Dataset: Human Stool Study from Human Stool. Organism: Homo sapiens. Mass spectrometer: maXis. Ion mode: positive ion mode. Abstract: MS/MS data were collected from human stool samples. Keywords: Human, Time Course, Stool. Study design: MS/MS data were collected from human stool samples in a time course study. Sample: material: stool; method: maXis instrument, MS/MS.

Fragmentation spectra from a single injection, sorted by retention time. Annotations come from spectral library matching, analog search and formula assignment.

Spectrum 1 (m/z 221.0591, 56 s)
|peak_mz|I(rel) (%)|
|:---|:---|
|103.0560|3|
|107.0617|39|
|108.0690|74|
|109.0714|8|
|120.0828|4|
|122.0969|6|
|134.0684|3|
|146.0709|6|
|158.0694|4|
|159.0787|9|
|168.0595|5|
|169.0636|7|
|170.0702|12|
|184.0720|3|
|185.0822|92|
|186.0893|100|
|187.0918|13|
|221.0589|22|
Assigned ions: 185.0822 C10H9N4+, 146.0709 C8H8N3+. C10H10ClN4+; most likely C10H9ClN4 as [M+H]+. No structure assigned. (p = 0.94).
Candidates for C10H9ClN4 [M+H]+, with the chance of each: 4-N-(6-chloropyridazin-3-yl)benzene-1,4-diamine, Nc1ccc(Nc2ccc(Cl)nn2)cc1, p=29%; 4-N-(5-chloropyrimidin-2-yl)benzene-1,4-diamine, Nc1ccc(Nc2ncc(Cl)cn2)cc1, p=4%; Nc1ccc(Nc2nccc(Cl)n2)cc1 (in silico), p=3%; none of these, p=64%

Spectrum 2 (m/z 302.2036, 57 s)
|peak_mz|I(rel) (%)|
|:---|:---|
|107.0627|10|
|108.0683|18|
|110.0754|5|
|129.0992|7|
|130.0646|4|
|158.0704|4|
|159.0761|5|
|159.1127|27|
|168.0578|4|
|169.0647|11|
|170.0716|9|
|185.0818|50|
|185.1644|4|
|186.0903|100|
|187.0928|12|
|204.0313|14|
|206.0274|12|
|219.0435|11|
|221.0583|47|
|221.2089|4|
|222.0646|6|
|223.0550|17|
No annotation.

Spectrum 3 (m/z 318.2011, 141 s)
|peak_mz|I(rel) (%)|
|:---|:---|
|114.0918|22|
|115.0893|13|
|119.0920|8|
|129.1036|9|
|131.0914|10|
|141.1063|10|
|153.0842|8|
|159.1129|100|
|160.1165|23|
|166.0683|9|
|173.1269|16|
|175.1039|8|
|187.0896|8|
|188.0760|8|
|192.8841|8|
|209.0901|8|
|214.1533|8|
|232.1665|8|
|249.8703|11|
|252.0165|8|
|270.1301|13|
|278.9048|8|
Peaks explained: 232.1665 C10H22N3O3+, 159.1129 C7H15N2O2+, 114.0918 C6H12NO+. The ion is C14H28N3O5+. (p = 0.97).
Candidates for C14H27N3O5 [M+H]+, with the chance of each: Ser-Val-Leu, CC(C)CC(NC(=O)C(NC(=O)C(N)CO)C(C)C)C(=O)O, p=7%; Ser-Val-Ile, CCC(C)C(NC(=O)C(NC(=O)C(N)CO)C(C)C)C(=O)O, p=7%; Val-Ser-Ile, CCC(C)C(NC(=O)C(CO)NC(=O)C(N)C(C)C)C(=O)O, p=5%; none of these, p=81%

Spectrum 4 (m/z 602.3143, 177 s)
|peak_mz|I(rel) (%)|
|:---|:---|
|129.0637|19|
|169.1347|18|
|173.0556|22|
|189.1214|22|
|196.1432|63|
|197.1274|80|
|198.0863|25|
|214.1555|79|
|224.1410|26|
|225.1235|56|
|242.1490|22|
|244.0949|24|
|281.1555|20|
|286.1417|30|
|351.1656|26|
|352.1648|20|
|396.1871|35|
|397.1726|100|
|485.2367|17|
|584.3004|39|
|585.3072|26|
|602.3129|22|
Peaks explained: 397.1726 C17H25N4O7+, 214.1555 C10H20N3O2+. C25H44N7O10+; most likely C25H43N7O10 as [M+H]+. No structure assigned. Class: Carboxylic acids and derivatives. (p = 0.97)

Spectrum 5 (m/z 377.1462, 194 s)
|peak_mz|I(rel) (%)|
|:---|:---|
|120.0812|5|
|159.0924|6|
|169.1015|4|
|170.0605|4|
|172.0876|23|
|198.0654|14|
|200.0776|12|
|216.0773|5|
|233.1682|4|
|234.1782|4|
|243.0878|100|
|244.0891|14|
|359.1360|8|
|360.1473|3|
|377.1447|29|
[M+H]+ of C17H20N4O6: Riboflavin, Cc1cc2nc3c(=O)[nH]c(=O)nc-3n(CC(O)C(O)C(O)CO)c2cc1C. Class: Pteridines and derivatives. (p = 0.91).
Candidates for C17H20N4O6 [M+H]+, with the chance of each: Riboflavin, Cc1cc2nc3c(=O)[nH]c(=O)nc-3n(CC(O)C(O)C(O)CO)c2cc1C, p=91%; none of these, p=9%

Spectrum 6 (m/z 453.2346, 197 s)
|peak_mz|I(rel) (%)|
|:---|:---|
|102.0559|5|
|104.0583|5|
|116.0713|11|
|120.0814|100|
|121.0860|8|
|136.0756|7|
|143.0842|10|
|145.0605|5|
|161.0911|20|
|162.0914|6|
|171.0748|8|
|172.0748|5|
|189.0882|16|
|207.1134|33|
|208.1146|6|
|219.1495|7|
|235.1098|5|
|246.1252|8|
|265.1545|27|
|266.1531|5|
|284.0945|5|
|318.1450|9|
Assigned ions: 318.1450 C16H20N3O4+, 265.1545 C14H21N2O3+, 207.1134 C11H15N2O2+, 136.0756 C8H10NO+, 120.0814 C8H10N+, 116.0713 C5H10NO2+. C21H33N4O7+; most likely C21H32N4O7 as [M+H]+. No structure assigned. (p = 0.95).
Candidates for C21H32N4O7 [M+H]+, with the chance of each: CC(C)C(NC(=O)C(Cc1ccccc1)NC(=O)C(CO)NC(=O)C(N)C(C)O)C(=O)O (in silico), p=21%; none of these, p=79%

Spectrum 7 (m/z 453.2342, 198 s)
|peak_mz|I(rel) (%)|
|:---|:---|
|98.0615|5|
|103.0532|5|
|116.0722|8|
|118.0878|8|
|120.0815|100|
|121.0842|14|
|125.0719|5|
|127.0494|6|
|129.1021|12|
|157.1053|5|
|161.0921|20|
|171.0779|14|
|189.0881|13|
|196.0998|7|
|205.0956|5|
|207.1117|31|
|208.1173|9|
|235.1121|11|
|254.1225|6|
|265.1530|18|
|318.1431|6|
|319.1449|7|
Assigned ions: 319.1449 C20H19N2O2+, 254.1225 C9H20NO7+, 235.1121 C17H15O+, 161.0921 C6H13N2O3+, 129.1021 C6H13N2O+, 120.0815 C8H10N+. C21H33N4O7+; most likely C21H32N4O7 as [M+H]+. No structure assigned. Class: Polypeptides. (p = 0.94).
Candidates for C21H32N4O7 [M+H]+, with the chance of each: CC(C)C(NC(=O)C(Cc1ccccc1)NC(=O)C(CO)NC(=O)C(N)C(C)O)C(=O)O (in silico), p=21%; none of these, p=79%

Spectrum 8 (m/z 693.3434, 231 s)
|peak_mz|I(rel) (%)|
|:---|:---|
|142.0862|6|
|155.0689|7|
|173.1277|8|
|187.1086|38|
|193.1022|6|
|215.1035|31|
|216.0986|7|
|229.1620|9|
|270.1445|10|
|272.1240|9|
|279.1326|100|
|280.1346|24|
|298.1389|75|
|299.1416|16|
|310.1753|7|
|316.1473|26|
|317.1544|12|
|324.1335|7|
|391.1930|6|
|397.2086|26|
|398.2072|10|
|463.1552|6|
C32H49N6O11+; most likely C32H48N6O11 as [M+H]+. No structure assigned. Class: Polypeptides. (p = 0.95).
Candidates for C32H48N6O11 [M+H]+, with the chance of each: CC(C)C(NC(=O)C(N)CC(=O)O)C(=O)NC(C(=O)NC(C(=O)N1CCCC1C(=O)NC(Cc1ccc(O)cc1)C(=O)O)C(C)C)C(C)O (in silico), p=20%; none of these, p=80%

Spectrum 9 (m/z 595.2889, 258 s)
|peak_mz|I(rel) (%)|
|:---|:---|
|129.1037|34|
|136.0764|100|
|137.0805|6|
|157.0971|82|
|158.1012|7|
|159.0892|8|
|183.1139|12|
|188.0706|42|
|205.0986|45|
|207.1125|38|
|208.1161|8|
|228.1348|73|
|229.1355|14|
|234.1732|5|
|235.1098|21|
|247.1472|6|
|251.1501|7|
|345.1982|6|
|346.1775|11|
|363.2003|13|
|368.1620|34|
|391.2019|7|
Fragments: 391.2019 C24H27N2O3+, 228.1348 C10H18N3O3+, 207.1125 C11H15N2O2+, 188.0706 C11H10NO2+, 157.0971 C7H13N2O2+, 136.0764 C8H10NO+. C30H39N6O7+; most likely C30H38N6O7 as [M+H]+. No structure assigned. Class: Polypeptides. (p = 0.97)

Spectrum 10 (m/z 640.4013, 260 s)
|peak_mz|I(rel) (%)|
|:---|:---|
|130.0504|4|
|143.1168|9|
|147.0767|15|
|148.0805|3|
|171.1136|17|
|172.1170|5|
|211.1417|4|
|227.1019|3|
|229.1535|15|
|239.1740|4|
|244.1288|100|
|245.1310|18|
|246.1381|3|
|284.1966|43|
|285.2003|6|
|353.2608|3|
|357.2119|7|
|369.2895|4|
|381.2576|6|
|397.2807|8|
Fragments: 284.1966 C14H26N3O3+, 244.1288 C10H18N3O4+, 171.1136 C8H15N2O2+, 147.0767 C5H11N2O3+. C30H54N7O8+; most likely C30H53N7O8 as [M+H]+. No structure assigned. (p = 0.97)

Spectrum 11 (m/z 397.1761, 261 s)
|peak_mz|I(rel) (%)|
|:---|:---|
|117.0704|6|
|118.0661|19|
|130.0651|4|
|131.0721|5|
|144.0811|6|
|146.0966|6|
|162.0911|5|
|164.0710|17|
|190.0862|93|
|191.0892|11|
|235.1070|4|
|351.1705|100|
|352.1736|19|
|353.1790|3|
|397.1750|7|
The precursor loses CH2O2 (formic acid (or H2O + CO)) to 351.1705. C22H24N2O5, seen as [M+H]+. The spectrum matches Benazeprilat, O=C(O)CN1C(=O)C(NC(CCc2ccccc2)C(=O)O)CCc2ccccc21 (MSI level 2).

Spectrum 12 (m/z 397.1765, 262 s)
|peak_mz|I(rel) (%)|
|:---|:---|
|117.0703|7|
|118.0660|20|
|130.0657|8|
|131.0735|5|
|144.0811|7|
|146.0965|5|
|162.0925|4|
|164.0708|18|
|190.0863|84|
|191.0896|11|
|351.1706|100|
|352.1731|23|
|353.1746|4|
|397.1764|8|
Fragment formulas: 351.1706 C21H23N2O3+, 190.0863 C11H12NO2+, 118.0660 C8H8N+. [M+H]+ of C22H24N2O5. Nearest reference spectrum Benazeprilat, c1ccc2c(c1)N(CC(=O)O)C(=O)C(NC(CCc1ccccc1)C(=O)O)CC2; the fit is partial, so an isomer is as likely.

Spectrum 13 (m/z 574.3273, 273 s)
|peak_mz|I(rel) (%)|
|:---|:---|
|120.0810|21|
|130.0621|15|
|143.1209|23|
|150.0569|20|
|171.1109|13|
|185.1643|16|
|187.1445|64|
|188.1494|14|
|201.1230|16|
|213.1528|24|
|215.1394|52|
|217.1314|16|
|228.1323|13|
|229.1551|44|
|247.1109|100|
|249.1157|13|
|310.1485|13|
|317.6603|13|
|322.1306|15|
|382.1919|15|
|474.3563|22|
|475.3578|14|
Unassigned.

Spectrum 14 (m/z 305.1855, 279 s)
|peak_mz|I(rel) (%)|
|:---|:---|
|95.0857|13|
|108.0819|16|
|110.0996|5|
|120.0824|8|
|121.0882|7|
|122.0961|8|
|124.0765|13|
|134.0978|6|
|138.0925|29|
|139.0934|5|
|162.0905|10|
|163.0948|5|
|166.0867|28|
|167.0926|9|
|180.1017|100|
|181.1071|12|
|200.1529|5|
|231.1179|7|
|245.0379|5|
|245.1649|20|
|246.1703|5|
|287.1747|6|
Fragment formulas: 180.1017 C10H14NO2+, 166.0867 C9H12NO2+. The ion is C17H25N2O3+. (p = 0.98)

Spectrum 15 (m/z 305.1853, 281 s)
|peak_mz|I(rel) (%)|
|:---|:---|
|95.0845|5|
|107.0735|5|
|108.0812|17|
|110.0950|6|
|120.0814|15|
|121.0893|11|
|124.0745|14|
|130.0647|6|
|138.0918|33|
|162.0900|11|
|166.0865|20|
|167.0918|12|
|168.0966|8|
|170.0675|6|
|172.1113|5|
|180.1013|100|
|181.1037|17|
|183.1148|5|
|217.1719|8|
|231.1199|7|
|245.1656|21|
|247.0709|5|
Assigned ions: 180.1013 C10H14NO2+, 138.0918 C8H12NO+. The ion is C17H25N2O3+. (p = 0.98)

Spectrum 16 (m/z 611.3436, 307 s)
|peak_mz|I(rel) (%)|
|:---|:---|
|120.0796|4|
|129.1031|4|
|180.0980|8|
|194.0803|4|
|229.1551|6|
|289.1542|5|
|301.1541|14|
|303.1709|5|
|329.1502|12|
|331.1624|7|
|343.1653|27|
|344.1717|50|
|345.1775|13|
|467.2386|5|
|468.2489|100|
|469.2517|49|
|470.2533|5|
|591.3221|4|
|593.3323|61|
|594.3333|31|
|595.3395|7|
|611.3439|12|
Peaks explained: 593.3323 C33H45N4O6+, 468.2489 C26H34N3O5+, 344.1717 C16H26NO7+, 343.1653 C19H23N2O4+. C33H47N4O7+; most likely C33H46N4O7 as [M+H]+. No structure assigned. (p = 0.97).
Candidates for C33H46N4O7 [M+H]+, with the chance of each: CCC1C(C=C2NC(Cc3[nH]c(CC4NC(=O)C(C(C)O)=C4C)c(C)c3CCC(=O)O)=C(CCC(=O)O)C2C)NC(=O)C1C, p=6%; CC=C1C(O)NC(Cc2[nH]c(C=c3[nH]c(=C(O)C4NC(=O)C(C)C4CC)c(C)c3CCC(=O)O)c(CCC(=O)O)c2C)C1C, p=6%; none of these, p=88%

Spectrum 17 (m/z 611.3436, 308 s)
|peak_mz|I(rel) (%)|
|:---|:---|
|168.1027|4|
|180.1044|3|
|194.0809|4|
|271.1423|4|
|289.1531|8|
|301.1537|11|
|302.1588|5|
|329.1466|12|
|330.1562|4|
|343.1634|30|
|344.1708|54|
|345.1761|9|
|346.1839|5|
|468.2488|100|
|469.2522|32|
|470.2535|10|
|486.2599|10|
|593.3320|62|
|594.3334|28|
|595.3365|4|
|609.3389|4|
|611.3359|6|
Peaks explained: 593.3320 C33H45N4O6+, 468.2488 C26H34N3O5+, 344.1708 C16H26NO7+. C33H47N4O7+; most likely C33H46N4O7 as [M+H]+. No structure assigned. (p = 0.98).
Candidates for C33H46N4O7 [M+H]+, with the chance of each: CCC1C(C=C2NC(Cc3[nH]c(CC4NC(=O)C(C(C)O)=C4C)c(C)c3CCC(=O)O)=C(CCC(=O)O)C2C)NC(=O)C1C, p=6%; CC=C1C(O)NC(Cc2[nH]c(C=c3[nH]c(=C(O)C4NC(=O)C(C)C4CC)c(C)c3CCC(=O)O)c(CCC(=O)O)c2C)C1C, p=6%; none of these, p=88%

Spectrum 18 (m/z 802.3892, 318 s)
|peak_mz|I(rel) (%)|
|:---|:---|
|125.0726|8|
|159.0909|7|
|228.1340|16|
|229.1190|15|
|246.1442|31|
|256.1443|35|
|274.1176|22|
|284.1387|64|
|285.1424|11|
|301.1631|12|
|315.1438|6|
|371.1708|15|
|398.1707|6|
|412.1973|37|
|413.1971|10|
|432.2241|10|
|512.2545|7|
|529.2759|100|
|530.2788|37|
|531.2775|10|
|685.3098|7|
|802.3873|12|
Fragment formulas: 284.1387 C16H18N3O2+, 256.1443 C15H18N3O+. C40H52N9O9+; most likely C40H51N9O9 as [M+H]+. No structure assigned. (p = 0.92).
Candidates for C40H51N9O9 [M+H]+, with the chance of each: CC(C)C(NC(=O)C(CCC(N)=O)NC(=O)C(Cc1c[nH]c2ccccc12)NC(=O)C1CCCN1C(=O)C(Cc1c[nH]c2ccccc12)NC(=O)C(N)CO)C(=O)O (in silico), p=18%; none of these, p=82%

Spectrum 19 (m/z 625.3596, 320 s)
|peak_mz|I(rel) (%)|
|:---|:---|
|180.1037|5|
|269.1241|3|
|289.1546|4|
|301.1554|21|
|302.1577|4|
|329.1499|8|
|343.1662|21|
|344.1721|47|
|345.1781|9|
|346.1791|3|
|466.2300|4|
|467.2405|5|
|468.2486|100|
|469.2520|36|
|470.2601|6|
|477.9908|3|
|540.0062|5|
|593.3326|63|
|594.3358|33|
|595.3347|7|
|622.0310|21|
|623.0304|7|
Peaks explained: 593.3326 C33H45N4O6+, 468.2486 C26H34N3O5+. C34H49N4O7+; most likely C34H48N4O7 as [M+H]+. No structure assigned. Class: Tetrapyrroles and derivatives. (p = 0.94)

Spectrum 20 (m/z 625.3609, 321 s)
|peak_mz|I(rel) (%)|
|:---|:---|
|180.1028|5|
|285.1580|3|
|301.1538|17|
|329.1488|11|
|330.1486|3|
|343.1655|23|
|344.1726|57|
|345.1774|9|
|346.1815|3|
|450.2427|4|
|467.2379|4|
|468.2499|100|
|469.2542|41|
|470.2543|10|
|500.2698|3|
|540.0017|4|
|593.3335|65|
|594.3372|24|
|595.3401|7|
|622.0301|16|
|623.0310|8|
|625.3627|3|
Peaks explained: 593.3335 C33H45N4O6+, 468.2499 C26H34N3O5+, 343.1655 C19H23N2O4+, 329.1488 C18H21N2O4+, 301.1538 C17H21N2O3+, 180.1028 C10H14NO2+. C34H49N4O7+; most likely C34H48N4O7 as [M+H]+. No structure assigned. Class: Tetrapyrroles and derivatives. (p = 0.94)

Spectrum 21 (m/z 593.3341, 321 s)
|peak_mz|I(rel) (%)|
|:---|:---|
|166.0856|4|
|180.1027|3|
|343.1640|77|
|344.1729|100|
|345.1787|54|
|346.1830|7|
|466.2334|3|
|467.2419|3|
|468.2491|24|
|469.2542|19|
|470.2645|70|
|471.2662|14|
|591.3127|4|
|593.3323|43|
Peaks explained: 470.2645 C26H36N3O5+, 343.1640 C19H23N2O4+. C33H45N4O6+; most likely C33H44N4O6 as [M+H]+. No structure assigned. (p = 0.97).
Candidates for C33H44N4O6 [M+H]+, with the chance of each: Urobilinogen, CCC1=C(C)C(Cc2[nH]c(Cc3[nH]c(CC4NC(=O)C(C)=C4CC)c(C)c3CCC(=O)O)c(CCC(=O)O)c2C)NC1=O, p=49%; CCC1=C(C)C(Cc2[nH]c(Cc3[nH]c(CC4NC(=O)C(CC)=C4C)c(C)c3CCC(=O)O)c(CCC(=O)O)c2C)NC1=O, p=3%; CCC=C(C)C(Cc1[nH]c(C=C2N=C(CC3NC(=O)C(C)=C3CC)C(C)=C2CCC(=O)O)c(CCC(=O)O)c1C)NC=O, p=3%; none of these, p=45%

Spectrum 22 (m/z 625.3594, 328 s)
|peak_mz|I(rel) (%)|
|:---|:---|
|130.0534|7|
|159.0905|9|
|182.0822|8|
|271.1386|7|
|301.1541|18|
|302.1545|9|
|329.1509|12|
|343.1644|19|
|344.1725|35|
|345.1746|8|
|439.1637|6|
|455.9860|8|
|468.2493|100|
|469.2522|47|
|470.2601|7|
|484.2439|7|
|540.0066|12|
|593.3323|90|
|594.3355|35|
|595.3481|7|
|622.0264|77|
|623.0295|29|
Assigned ions: 593.3323 C33H45N4O6+, 468.2493 C26H34N3O5+, 343.1644 C19H23N2O4+. C34H49N4O7+; most likely C34H48N4O7 as [M+H]+. No structure assigned. Class: Tetrapyrroles and derivatives. (p = 0.91)

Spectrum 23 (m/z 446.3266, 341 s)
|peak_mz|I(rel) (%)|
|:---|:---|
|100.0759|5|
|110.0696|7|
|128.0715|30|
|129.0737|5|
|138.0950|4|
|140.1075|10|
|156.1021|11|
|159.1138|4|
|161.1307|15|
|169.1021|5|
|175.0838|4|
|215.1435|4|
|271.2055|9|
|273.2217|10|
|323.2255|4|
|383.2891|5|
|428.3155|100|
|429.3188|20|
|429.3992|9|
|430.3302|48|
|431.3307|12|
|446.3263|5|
Main product ions: 428.3155 C27H42NO3+, 156.1021 C8H14NO2+, 128.0715 C6H10NO2+. The ion is C27H44NO4+. Class: Steroids and steroid derivatives. (p = 0.99)

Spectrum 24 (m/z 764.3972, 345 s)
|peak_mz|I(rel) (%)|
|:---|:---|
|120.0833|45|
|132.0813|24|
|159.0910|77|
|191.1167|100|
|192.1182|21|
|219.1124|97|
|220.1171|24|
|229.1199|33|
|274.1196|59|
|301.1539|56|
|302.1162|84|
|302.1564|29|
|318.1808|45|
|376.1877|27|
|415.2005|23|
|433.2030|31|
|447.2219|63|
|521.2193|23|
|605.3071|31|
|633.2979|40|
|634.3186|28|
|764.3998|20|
C39H54N7O9+; most likely C39H53N7O9 as [M+H]+. No structure assigned. (p = 0.91)

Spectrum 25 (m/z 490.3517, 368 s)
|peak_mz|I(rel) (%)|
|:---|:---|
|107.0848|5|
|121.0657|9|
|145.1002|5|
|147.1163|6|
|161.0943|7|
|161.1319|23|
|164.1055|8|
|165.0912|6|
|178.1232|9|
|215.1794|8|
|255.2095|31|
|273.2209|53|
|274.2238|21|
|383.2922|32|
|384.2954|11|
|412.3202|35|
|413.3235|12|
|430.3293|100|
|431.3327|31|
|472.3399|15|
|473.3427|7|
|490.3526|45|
Fragments: 472.3399 C29H46NO4+, 430.3293 C27H44NO3+, 412.3202 C27H42NO2+, 273.2209 C19H29O+, 255.2095 C19H27+, 161.1319 C12H17+. C29H48NO5+; most likely C29H47NO5 as [M+H]+. No structure assigned. (p = 0.94).
Candidates for C29H47NO5 [M+H]+, with the chance of each: CC(=O)OC1CC(CO)CNC12OC1CC3C4CCC5CC(O)CCC5(C)C4CCC3(C)C1C2C (in silico), p=15%; CC(=O)OC1CCC2(C)C(CCC3C2CCC2(C)C3CC3OC4(NCC(CO)CC4O)C(C)C32)C1 (in silico), p=3%; none of these, p=82%
